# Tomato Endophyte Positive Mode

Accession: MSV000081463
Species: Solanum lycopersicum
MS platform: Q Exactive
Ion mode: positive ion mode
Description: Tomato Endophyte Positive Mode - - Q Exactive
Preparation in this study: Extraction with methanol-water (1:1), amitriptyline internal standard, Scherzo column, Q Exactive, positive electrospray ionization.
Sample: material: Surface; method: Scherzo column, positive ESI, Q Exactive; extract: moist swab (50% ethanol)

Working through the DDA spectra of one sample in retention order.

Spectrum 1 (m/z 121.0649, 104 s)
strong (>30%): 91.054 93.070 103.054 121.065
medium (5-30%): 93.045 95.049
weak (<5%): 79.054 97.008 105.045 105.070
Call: Ion formula C8H9O+; adduct and structure open. Estimated probability 1.00.
Peak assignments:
79.054: C6H7+ (loss of C2H2O)
91.054: C7H7+ (loss of CH2O)
93.070: C7H9+ (loss of CO)
95.049: C6H7O+ (loss of C2H2)
103.054: C8H7+ (loss of H2O)
121.065: precursor

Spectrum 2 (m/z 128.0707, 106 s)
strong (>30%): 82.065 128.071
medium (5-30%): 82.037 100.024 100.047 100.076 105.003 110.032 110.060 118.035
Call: Ion formula C6H10NO2+; adduct and structure open. Estimated probability 0.97.
Peak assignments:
82.065: C5H8N+ (loss of CH2O2)
100.076: C5H10NO+ (loss of CO)
110.060: C6H8NO+ (loss of H2O)
128.071: precursor

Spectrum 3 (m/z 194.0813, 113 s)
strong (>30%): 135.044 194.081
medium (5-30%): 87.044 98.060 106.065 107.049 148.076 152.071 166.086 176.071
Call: Ion formula C10H12NO3+; adduct and structure open. Estimated probability 0.99.
Peak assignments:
87.044: C4H7O2+
98.060: C5H8NO+ (loss of C5H4O2)
106.065: C7H8N+ (loss of C3H4O3)
107.049: C7H7O+ (loss of C3H5NO2)
135.044: C8H7O2+ (loss of C2H5NO)
148.076: C9H10NO+ (loss of CH2O2)
152.071: C8H10NO2+ (loss of C2H2O)
166.086: C9H12NO2+ (loss of CO)
176.071: C10H10NO2+ (loss of H2O)
194.081: precursor

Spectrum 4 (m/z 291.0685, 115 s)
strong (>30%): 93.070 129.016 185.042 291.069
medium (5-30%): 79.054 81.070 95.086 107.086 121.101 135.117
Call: Likely formula C9H16O9 ([M+Na]+, ion C9H16NaO9+). Estimated probability 0.96.
Peak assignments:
79.054: C6H7+
81.070: C6H9+
93.070: C7H9+
95.086: C7H11+
129.016: C3H6NaO4+
185.042: C6H10NaO5+
291.069: precursor
Structure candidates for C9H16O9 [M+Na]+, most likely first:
2-(beta-mannosyl)-glyceric acid, O=C(O)C(CO)OC1OC(CO)C(O)C(O)C1O: 0.18
beta-mannosylglycerate, O=C(OC1OC(CO)C(O)C(O)C1O)C(O)CO: 0.17
none of these: 0.65

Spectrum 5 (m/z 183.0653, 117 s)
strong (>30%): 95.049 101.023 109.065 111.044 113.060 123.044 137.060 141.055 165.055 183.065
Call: Ion formula C9H11O4+; adduct and structure open. Estimated probability 0.99.
Peak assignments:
95.049: C6H7O+ (loss of C3H4O3)
101.023: C4H5O3+ (loss of C5H6O)
109.065: C7H9O+ (loss of C2H2O3)
111.044: C6H7O2+ (loss of C3H4O2)
113.060: C6H9O2+ (loss of C3H2O2)
123.044: C7H7O2+ (loss of C2H4O2)
137.060: C8H9O2+ (loss of CH2O2)
141.055: C7H9O3+ (loss of C2H2O)
165.055: C9H9O3+ (loss of H2O)
183.065: precursor
